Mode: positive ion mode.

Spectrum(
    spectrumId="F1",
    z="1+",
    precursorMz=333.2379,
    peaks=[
    (86.0964,13,"C5H12N+"),
    (87.0997,4),
    (113.0595,2,"C6H9O2+"),
    (116.0706,1,"C5H10NO2+"),
    (120.0806,3,"C8H10N+"),
    (132.1021,1,"C6H14NO2+"),
    (140.1431,9,"C9H18N+"),
    (142.1589,18,"C9H20N+"),
    (154.1587,11,"C10H20N+"),
    (168.1378,1,"C10H18NO+"),
    (173.1284,4,"C8H17N2O2+"),
    (174.1317,4),
    (185.1646,5,"C10H21N2O+"),
    (197.1647,16,"C11H21N2O+"),
    (202.1270,4),
    (210.1851,3,"C13H24NO+"),
    (214.1806,1,"C12H24NO2+"),
    (219.1343,3,"C9H19N2O4+"),
    (220.1376,3),
    (231.2066,8,"C12H27N2O2+"),
    (236.1636,4,"C14H22NO2+"),
    (253.1906,8,"C14H25N2O2+"),
    (257.1859,11,"C13H25N2O3+"),
    (259.2012,4,"C13H27N2O3+"),
    (271.2016,5,"C14H27N2O3+"),
    (273.2168,7,"C14H29N2O3+"),
    (315.2289,8),
    (333.2377,100,"C16H33N2O5+ precursor")
]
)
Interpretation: Likely formula C16H32N2O5 ([M+H]+, ion C16H33N2O5+). Retention time: 2.2 min.

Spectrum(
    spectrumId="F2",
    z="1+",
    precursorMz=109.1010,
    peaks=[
    (79.0542,8,"C6H7+"),
    (80.0496,1),
    (81.0699,38,"C6H9+"),
    (86.0064,17),
    (107.0855,4),
    (109.1011,100,"C8H13+ precursor")
]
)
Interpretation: Composition C8H13+; not identified further. Retention time: 2.2 min.
Candidates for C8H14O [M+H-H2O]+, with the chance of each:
- bicyclo[4.2.0]octan-1-ol, OC12CCCCC1CC2 0.07
- 1-prop-1-enylcyclopentan-1-ol, CC=CC1(O)CCCC1 0.03
- none of these 0.90

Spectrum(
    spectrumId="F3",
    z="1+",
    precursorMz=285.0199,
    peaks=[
    (79.0178,1),
    (92.0492,7,"C6H6N+ (piece *c1ccc(N)cc1)"),
    (108.0441,38,"C6H6NO+"),
    (110.0598,2,"C6H8NO+"),
    (130.0164,4,"C4H5ClN3+ (piece *Nc1ccc(Cl)nn1)"),
    (156.0110,100,"C6H6NO2S+ (piece *S(=O)(=O)c1ccc(N)cc1)"),
    (285.0199,17,"C10H10ClN4O2S+ precursor")
]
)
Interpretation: C10H9ClN4O2S, seen as [M+H]+. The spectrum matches Sulfachloropyridazine, Nc1ccc(S(=O)(=O)Nc2ccc(Cl)nn2)cc1 (MSI level 2). Retention time: 2.3 min.

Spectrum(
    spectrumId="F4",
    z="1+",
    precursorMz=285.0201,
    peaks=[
    (92.0494,5,"C6H6N+ (piece *c1ccc(N)cc1)"),
    (108.0442,36,"C6H6NO+"),
    (110.0596,2,"C6H8NO+"),
    (129.0521,3),
    (130.0166,4,"C4H5ClN3+ (piece *Nc1ccc(Cl)nn1)"),
    (156.0111,100,"C6H6NO2S+ (piece *S(=O)(=O)c1ccc(N)cc1)"),
    (199.0935,2),
    (285.0212,17,"C10H10ClN4O2S+ precursor")
]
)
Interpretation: [M+H]+, C10H9ClN4O2S, Nc1ccc(S(=O)(=O)Nc2ccc(Cl)nn2)cc1, Sulfachloropyridazine [level 2]. Retention time: 2.5 min.

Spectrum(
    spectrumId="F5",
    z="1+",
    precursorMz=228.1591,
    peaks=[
    (165.1275,1),
    (182.1536,71,"C11H20NO+"),
    (184.1327,2),
    (193.1219,4),
    (210.1485,100,"C12H20NO2+"),
    (211.1319,1),
    (228.1591,22,"C12H22NO3+ precursor")
]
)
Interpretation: Likely formula C12H21NO3 ([M+H]+, ion C12H22NO3+). Retention time: 2.5 min.

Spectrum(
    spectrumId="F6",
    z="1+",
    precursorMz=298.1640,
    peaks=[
    (109.1011,36,"C8H13+"),
    (114.0545,2),
    (116.0705,56,"C5H10NO2+"),
    (137.0960,11,"C9H13O+"),
    (155.1065,12,"C9H15O2+"),
    (183.1017,2),
    (252.1592,42,"C14H22NO3+"),
    (280.1538,100,"C15H22NO4+"),
    (298.1642,27,"C15H24NO5+ precursor")
]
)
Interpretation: Likely formula C15H23NO5 ([M+H]+, ion C15H24NO5+). Retention time: 2.6 min.
Candidates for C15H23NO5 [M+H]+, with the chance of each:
- CC1(C(=O)N2CCCC2C(=O)O)CCC(C(=O)O)C1(C)C 0.15
- CC1(C(=O)O)CCC(C(=O)N2CCCC2C(=O)O)C1(C)C (in silico) 0.13
- none of these 0.72

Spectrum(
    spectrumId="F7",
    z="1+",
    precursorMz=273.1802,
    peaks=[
    (83.0491,5,"C5H7O+"),
    (83.0855,3),
    (88.0392,4),
    (98.0599,2),
    (98.0963,27,"C6H12N+"),
    (100.0754,1),
    (110.0963,1),
    (112.0755,17,"C6H10NO+"),
    (112.1119,5,"C7H14N+"),
    (123.1167,3),
    (125.0959,2),
    (126.0911,15,"C7H12NO+"),
    (126.1275,10,"C8H16N+"),
    (140.1431,4),
    (142.1588,3),
    (151.1116,5,"C10H15O+"),
    (168.1380,100,"C10H18NO+"),
    (183.1490,2),
    (185.1645,9,"C10H21N2O+"),
    (211.1438,11,"C11H19N2O2+"),
    (212.1642,6,"C12H22NO2+"),
    (229.1552,4,"C11H21N2O3+"),
    (229.1906,10,"C12H25N2O2+"),
    (255.1698,14,"C13H23N2O3+"),
    (273.1802,33,"C13H25N2O4+ precursor")
]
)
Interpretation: Composition C13H25N2O4+; not identified further. Retention time: 2.7 min.

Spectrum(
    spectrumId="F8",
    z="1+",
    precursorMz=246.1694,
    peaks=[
    (81.0699,12,"C6H9+"),
    (83.0492,1),
    (88.0393,1),
    (95.0855,2),
    (97.1011,23,"C7H13+"),
    (98.0963,8,"C6H12N+"),
    (114.1276,8,"C7H16N+"),
    (121.1010,2),
    (123.1166,30,"C9H15+"),
    (140.1068,27,"C8H14NO+"),
    (140.1430,4,"C9H18N+"),
    (141.1272,2),
    (142.0861,2),
    (156.1382,4),
    (158.1539,3),
    (166.1226,2),
    (184.1330,100,"C10H18NO2+"),
    (202.1435,4,"C10H20NO3+"),
    (228.1592,6,"C12H22NO3+"),
    (246.1693,2,"C12H24NO4+ precursor")
]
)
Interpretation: Composition C12H24NO4+; not identified further. Retention time: 2.7 min.

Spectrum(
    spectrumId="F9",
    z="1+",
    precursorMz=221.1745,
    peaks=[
    (75.0442,5,"C3H7O2+"),
    (85.0648,13,"C5H9O+"),
    (87.0435,3),
    (87.0804,100,"C5H11O+"),
    (89.0597,6,"C4H9O2+"),
    (90.9767,13),
    (105.0698,5,"C8H9+"),
    (127.1116,4),
    (133.0649,4),
    (138.8264,3),
    (143.1059,3),
    (145.1223,64,"C8H17O2+"),
    (161.0958,4),
    (162.0998,3),
    (168.9968,4),
    (172.0134,3),
    (175.0275,11),
    (175.1112,3),
    (221.1742,18,"C11H25O4+ precursor")
]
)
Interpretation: Likely formula C11H24O4 ([M+H]+, ion C11H25O4+). Retention time: 2.7 min.

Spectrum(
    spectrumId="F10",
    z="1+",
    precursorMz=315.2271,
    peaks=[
    (112.0756,1),
    (113.0595,100,"C6H9O2+"),
    (131.0701,5,"C6H11O3+"),
    (142.1589,5,"C9H20N+"),
    (168.1380,2),
    (185.1645,22,"C10H21N2O+"),
    (212.1642,2),
    (229.1908,3),
    (253.1906,1),
    (315.2272,37,"C16H31N2O4+ precursor")
]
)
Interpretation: Likely formula C16H30N2O4 ([M+H]+, ion C16H31N2O4+). Retention time: 2.8 min.

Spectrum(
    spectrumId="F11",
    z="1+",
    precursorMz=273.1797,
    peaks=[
    (81.0698,1),
    (83.0490,3),
    (83.0858,3),
    (88.0393,4),
    (97.1010,1),
    (98.0602,2),
    (98.0963,26,"C6H12N+"),
    (110.0963,1),
    (112.0755,16,"C6H10NO+"),
    (112.1119,4,"C7H14N+"),
    (123.1166,3),
    (125.0708,3),
    (125.0960,1),
    (126.0912,13,"C7H12NO+"),
    (126.1276,9,"C8H16N+"),
    (140.1431,5,"C9H18N+"),
    (142.1592,3),
    (151.1116,5,"C10H15O+"),
    (167.1065,1),
    (168.1381,100,"C10H18NO+"),
    (183.1491,3),
    (185.1646,12,"C10H21N2O+"),
    (211.1441,5,"C11H19N2O2+"),
    (212.1642,6,"C12H22NO2+"),
    (229.1549,6,"C11H21N2O3+"),
    (229.1906,11,"C12H25N2O2+"),
    (255.1701,14,"C13H23N2O3+"),
    (273.1802,32,"C13H25N2O4+ precursor")
]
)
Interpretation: Composition C13H25N2O4+; not identified further. Retention time: 2.8 min.

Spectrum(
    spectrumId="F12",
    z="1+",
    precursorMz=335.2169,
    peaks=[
    (83.0491,2),
    (83.0857,1),
    (88.0393,4,"C3H6NO2+"),
    (98.0599,1),
    (98.0963,14,"C6H12N+"),
    (112.0756,11,"C6H10NO+"),
    (112.1119,5,"C7H14N+"),
    (113.0594,2),
    (123.1165,2),
    (125.0959,1),
    (126.0912,7,"C7H12NO+"),
    (126.1276,5,"C8H16N+"),
    (140.1432,3),
    (142.1588,2),
    (151.1116,4,"C10H15O+"),
    (168.1381,100,"C10H18NO+"),
    (183.1488,7,"C10H19N2O+"),
    (185.1647,15,"C10H21N2O+"),
    (211.1439,12),
    (212.1643,4),
    (229.1551,9,"C11H21N2O3+"),
    (229.1906,16,"C12H25N2O2+"),
    (247.2005,1),
    (255.1700,17,"C13H23N2O3+"),
    (273.1804,91,"C13H25N2O4+"),
    (317.2066,3)
]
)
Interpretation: Likely formula C15H30N2O6 ([M+H]+, ion C15H31N2O6+). Likely class: Carboxylic acids and derivatives. Retention time: 2.8 min.
Candidates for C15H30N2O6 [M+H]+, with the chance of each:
- CC(CCNC(=O)OCCO)CC(C)(C)CNC(=O)OCCO 0.19
- CC(CNC(=O)OCCO)CC(C)(C)CCNC(=O)OCCO 0.11
- O=C(NCCCCCCCCCNC(=O)OCCO)OCCO (in silico) 0.04
- none of these 0.66

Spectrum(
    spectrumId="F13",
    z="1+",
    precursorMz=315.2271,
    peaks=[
    (88.0391,1),
    (113.0595,100,"C6H9O2+"),
    (131.0701,4),
    (142.1590,2),
    (168.1381,2),
    (185.1645,30,"C10H21N2O+"),
    (212.1643,4,"C12H22NO2+"),
    (229.1907,3),
    (253.1905,6,"C14H25N2O2+"),
    (315.2274,45,"C16H31N2O4+ precursor")
]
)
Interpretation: Likely formula C16H30N2O4 ([M+H]+, ion C16H31N2O4+). Retention time: 2.9 min.

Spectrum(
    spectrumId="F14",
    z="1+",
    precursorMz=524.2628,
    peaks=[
    (95.0489,1),
    (107.0489,9,"C7H7O+"),
    (107.0727,1),
    (120.0805,1),
    (122.0962,10,"C8H12N+"),
    (135.0801,100,"C9H11O+"),
    (148.0753,15,"C9H10NO+"),
    (151.0625,2),
    (161.0958,2),
    (164.0703,2),
    (165.0781,3),
    (166.0859,53,"C9H12NO2+"),
    (173.0958,8,"C12H13O+"),
    (191.1062,8,"C12H15O2+"),
    (209.1168,44,"C12H17O3+"),
    (524.2632,94,"C30H38NO7+ precursor")
]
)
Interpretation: Formula only (level 4): ion C30H38NO7+; adduct uncertain. Retention time: 2.9 min.

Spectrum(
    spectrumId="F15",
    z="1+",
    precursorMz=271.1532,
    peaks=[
    (89.0596,41,"C4H9O2+"),
    (91.0541,6,"C7H7+"),
    (93.0697,22,"C7H9+"),
    (95.0489,3),
    (103.0540,4),
    (119.0489,2),
    (119.0851,2),
    (121.0645,100,"C8H9O+"),
    (133.0857,13,"C6H13O3+"),
    (139.0750,1),
    (147.0802,4,"C10H11O+"),
    (165.0908,27,"C10H13O2+"),
    (177.1111,1),
    (183.1017,1),
    (209.1167,4),
    (271.1534,6,"C14H23O5+ precursor")
]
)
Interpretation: Composition C14H23O5+; not identified further. Retention time: 2.9 min.

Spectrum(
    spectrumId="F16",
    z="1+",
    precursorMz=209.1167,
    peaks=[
    (95.0490,2),
    (107.0490,12,"C7H7O+"),
    (135.0802,100,"C9H11O+"),
    (209.1168,17,"C12H17O3+ precursor")
]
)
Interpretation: Composition C12H17O3+; not identified further. Retention time: 2.9 min.

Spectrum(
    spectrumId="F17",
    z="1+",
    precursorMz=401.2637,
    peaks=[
    (88.0391,1),
    (104.0704,2),
    (113.0595,100,"C6H9O2+"),
    (127.0750,1),
    (131.0700,3),
    (140.1435,2),
    (142.1585,1),
    (154.1588,5,"C10H20N+"),
    (185.1646,2),
    (197.1644,19,"C11H21N2O+"),
    (199.0963,2),
    (212.1635,2),
    (228.1948,2),
    (229.1905,1),
    (247.2019,2),
    (253.1900,1),
    (271.2009,15,"C14H27N2O3+"),
    (297.2166,1),
    (315.2262,2),
    (327.2270,12,"C17H31N2O4+"),
    (401.2640,70,"C20H37N2O6+ precursor")
]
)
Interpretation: Likely formula C20H36N2O6 ([M+H]+, ion C20H37N2O6+). Retention time: 3.0 min.

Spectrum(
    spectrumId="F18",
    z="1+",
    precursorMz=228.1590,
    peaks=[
    (81.0699,4),
    (83.0856,2),
    (84.0807,2),
    (88.0393,4),
    (95.0489,2),
    (95.0855,1),
    (97.1011,67,"C7H13+"),
    (98.0963,7,"C6H12N+"),
    (100.0391,7,"C4H6NO2+"),
    (102.0551,1),
    (110.0600,2),
    (114.0549,1),
    (123.1166,14,"C9H15+"),
    (124.1117,1),
    (128.0703,6,"C6H10NO2+"),
    (132.0654,1),
    (140.1431,49,"C9H18N+"),
    (141.1271,2),
    (142.0861,31,"C7H12NO2+"),
    (144.0651,2),
    (165.1271,3),
    (166.1224,23,"C10H16NO+"),
    (184.1329,98,"C10H18NO2+"),
    (186.1122,9,"C9H16NO3+"),
    (211.1324,5,"C12H19O3+"),
    (228.1592,100,"C12H22NO3+ precursor")
]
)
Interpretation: Composition C12H22NO3+; not identified further. Retention time: 3.0 min.

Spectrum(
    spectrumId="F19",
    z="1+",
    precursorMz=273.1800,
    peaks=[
    (83.0491,2),
    (83.0855,3),
    (84.0806,1),
    (88.0392,4),
    (98.0598,2),
    (98.0963,16,"C6H12N+"),
    (100.0757,1),
    (112.0755,15,"C6H10NO+"),
    (112.1119,6,"C7H14N+"),
    (121.1010,1),
    (123.1166,4),
    (125.0958,2),
    (126.0911,10,"C7H12NO+"),
    (126.1275,7,"C8H16N+"),
    (139.1114,1),
    (140.1431,4,"C9H18N+"),
    (142.1588,2),
    (151.1115,5,"C10H15O+"),
    (168.1380,100,"C10H18NO+"),
    (183.1490,8,"C10H19N2O+"),
    (185.1645,9,"C10H21N2O+"),
    (211.1440,9,"C11H19N2O2+"),
    (212.1640,5,"C12H22NO2+"),
    (229.1551,5,"C11H21N2O3+"),
    (229.1905,9,"C12H25N2O2+"),
    (255.1700,12,"C13H23N2O3+"),
    (273.1802,30,"C13H25N2O4+ precursor")
]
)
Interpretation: Composition C13H25N2O4+; not identified further. Retention time: 3.0 min.

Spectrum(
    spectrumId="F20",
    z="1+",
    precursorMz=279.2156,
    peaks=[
    (75.0441,2),
    (80.9479,1),
    (85.0647,13,"C5H9O+"),
    (87.0440,3),
    (87.0803,100,"C5H11O+"),
    (99.0802,2),
    (101.0959,3),
    (103.0751,11,"C5H11O2+"),
    (113.0594,4),
    (114.0627,4),
    (115.0753,3),
    (115.1115,2),
    (117.0908,30,"C6H13O2+"),
    (127.1114,6,"C8H15O+"),
    (129.1270,2),
    (135.1011,1),
    (143.1064,6,"C8H15O2+"),
    (145.1220,67,"C8H17O2+"),
    (149.0233,2),
    (163.1326,2),
    (173.1532,2),
    (175.1325,5,"C9H19O3+"),
    (203.1636,11,"C11H23O3+"),
    (261.2050,2),
    (279.2156,35,"C14H31O5+ precursor")
]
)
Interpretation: Likely formula C14H30O5 ([M+H]+, ion C14H31O5+). Retention time: 3.1 min.

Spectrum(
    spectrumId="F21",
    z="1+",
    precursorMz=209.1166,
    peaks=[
    (95.0489,2),
    (107.0489,14,"C7H7O+"),
    (135.0800,100,"C9H11O+"),
    (209.1167,16,"C12H17O3+ precursor")
]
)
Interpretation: Composition C12H17O3+; not identified further. Retention time: 3.1 min.

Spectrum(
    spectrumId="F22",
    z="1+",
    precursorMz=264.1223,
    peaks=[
    (94.0650,4),
    (95.0491,1),
    (104.0493,1),
    (106.0650,1),
    (122.0598,50,"C7H8NO+"),
    (132.0804,2),
    (148.0390,5,"C8H6NO2+"),
    (150.0548,6,"C8H8NO2+"),
    (150.0910,2),
    (166.0497,19,"C8H8NO3+"),
    (178.0860,45,"C10H12NO2+"),
    (194.0809,100,"C10H12NO3+"),
    (264.1226,4,"C14H18NO4+ precursor")
]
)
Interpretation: Composition C14H18NO4+; not identified further. Retention time: 3.2 min.

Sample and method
Organism or sample type: Homo sapiens
Instrument: Q Exactive
Method: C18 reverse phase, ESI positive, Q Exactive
Material: tooth powder
Clinical group: no disease reported
Extract: methanol-water (1:1)
Data set: phase2 1000 teeth
